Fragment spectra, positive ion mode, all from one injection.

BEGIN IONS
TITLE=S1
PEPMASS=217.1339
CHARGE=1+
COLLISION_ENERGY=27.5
202.110 999 C12H14N2O+•
217.134 980 precursor
174.091 284 C11H12NO+
160.076 126 C10H10NO+
172.076 57 C11H10NO+
86.097 56 C5H12N+
70.066 42 C4H8N+
END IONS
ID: The ion is C13H17N2O+. (p = 0.99).

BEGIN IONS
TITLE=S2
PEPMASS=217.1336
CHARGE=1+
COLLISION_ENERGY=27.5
202.110 999 C12H14N2O+•
217.134 956 precursor
174.091 208 C11H12NO+
156.057 127 C11H8O+•
160.076 108 C10H10NO+
199.150 63
202.062 62
70.066 56 C4H8N+
END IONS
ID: The ion is C13H17N2O+. (p = 0.99).

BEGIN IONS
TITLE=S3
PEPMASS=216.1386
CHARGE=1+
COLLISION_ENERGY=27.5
132.081 999 C9H10N+
144.081 476 C10H10N+
216.138 272 precursor
198.128 174 C14H16N+
END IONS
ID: C14H18NO+; most likely C14H17NO as [M+H]+. No structure assigned. (p = 0.96).

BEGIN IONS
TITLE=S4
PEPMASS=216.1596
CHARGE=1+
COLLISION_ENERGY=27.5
216.160 999 precursor
198.149 878 C11H20NO2+
111.044 246 C6H7O2+
121.101 236 C9H13+
170.154 157 C10H20NO+
83.086 105 C6H11+
135.117 99 C10H15+
163.112 95 C11H15O+
101.024 80 C4H5O3+
93.070 73 C7H9+
153.127 70 C10H17O+
55.055 67 C4H7+
81.071 59 C6H9+
85.029 54 C4H5O2+
99.044 51 C5H7O2+
107.086 46 C8H11+
145.101 46 C11H13+
83.050 45 C5H7O+
119.086 41 C9H11+
79.055 39 C6H7+
146.060 36
END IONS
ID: C11H22NO3+; most likely C11H21NO3 as [M+H]+. No structure assigned. (p = 0.84).
Possible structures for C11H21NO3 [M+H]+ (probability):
NCCCCCCCC(=O)CCC(=O)O (in silico): 13%
not listed: 87%

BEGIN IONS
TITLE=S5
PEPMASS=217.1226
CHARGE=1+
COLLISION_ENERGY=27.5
217.122 999 precursor
199.112 200 C14H15O+
187.075 69 C12H11O2+
188.083 66 C12H12O2+•
202.096 57
189.128 45 C13H17O+
169.101 44 C13H13+
189.092 39 C12H13O2+
157.101 33 C12H13+
184.088 32 C13H12O+•
159.081 27 C11H11O+
154.077 24 C12H10+•
143.085 12 C11H11+
175.076 12 C11H11O2+
131.086 10 C10H11+
175.112 10 C12H15O+
145.065 9 C10H9O+
171.080 9 C12H11O+
173.096 9 C12H13O+
147.080 8 C10H11O+
174.068 8
END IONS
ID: The ion is C14H17O2+. (p = 1.00).

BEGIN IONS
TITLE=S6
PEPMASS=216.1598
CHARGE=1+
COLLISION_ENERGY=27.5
86.097 999 C5H12N+
128.107 619 C7H14NO+ (*CN(CCCC)C(C)=O)
170.118 599 C9H16NO2+
151.940 131
174.149 125 C9H20NO2+
133.930 101
121.008 58
END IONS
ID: Best structure, with high confidence: Ethyl 3-(N-butylacetamido)propionate, CCCCN(CCC(=O)OCC)C(C)=O (C11H21NO3, [M+H]+). Likely class: Carboxylic acids and derivatives. (p = 0.95).
Possible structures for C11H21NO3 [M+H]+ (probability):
Ethyl 3-(N-butylacetamido)propionate, CCCCN(CCC(=O)OCC)C(C)=O: 95%
not listed: 5%

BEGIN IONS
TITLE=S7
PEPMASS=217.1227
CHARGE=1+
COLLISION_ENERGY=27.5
217.122 999 precursor
199.112 212 C14H15O+
202.098 73
187.075 72 C12H11O2+
188.083 57 C12H12O2+•
189.127 52 C13H17O+
189.091 42 C12H13O2+
169.101 37 C13H13+
184.088 35 C13H12O+•
157.101 30 C12H13+
159.080 29 C11H11O+
174.067 23 C11H10O2+•
154.077 22 C12H10+•
175.112 22 C12H15O+
175.075 21 C11H11O2+
129.070 18 C10H9+
143.086 10 C11H11+
147.080 10 C10H11O+
135.080 9 C9H11O+
161.096 9 C11H13O+
END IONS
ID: The ion is C14H17O2+. (p = 1.00).

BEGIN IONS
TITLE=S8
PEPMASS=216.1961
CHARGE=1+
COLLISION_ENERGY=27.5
163.148 999 C12H19+
83.086 900 C6H11+
97.102 557 C7H13+
69.071 516 C5H9+
181.159 500 C12H21O+
81.071 441 C6H9+
55.055 397 C4H7+
107.086 370 C8H11+
121.101 353 C9H13+
95.086 315 C7H11+
198.185 268 C12H24NO+
97.065 243 C6H9O+
111.081 229 C7H11O+
57.071 224 C4H9+
125.096 217
93.071 194 C7H9+
216.196 191 precursor
100.076 162 C5H10NO+
109.102 152 C8H13+
67.055 121 C5H7+
135.117 112 C10H15+
139.112 94 C9H15O+
71.086 92 C5H11+
123.117 92 C9H15+
114.092 88 C6H12NO+
79.055 84 C6H7+
86.061 83 C4H8NO+
85.066 81 C5H9O+
71.050 72 C4H7O+
83.050 66 C5H7O+
151.940 62
85.102 53 C6H13+
115.076 48 C6H11O2+
99.081 44 C6H11O+
111.117 43 C8H15+
128.107 43 C7H14NO+
END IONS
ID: The ion is C12H26NO2+. Likely class: Fatty Acyls. (p = 1.00).

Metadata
Study organism: Selaginella moellendorffii
MS platform: Q Exactive
Dataset: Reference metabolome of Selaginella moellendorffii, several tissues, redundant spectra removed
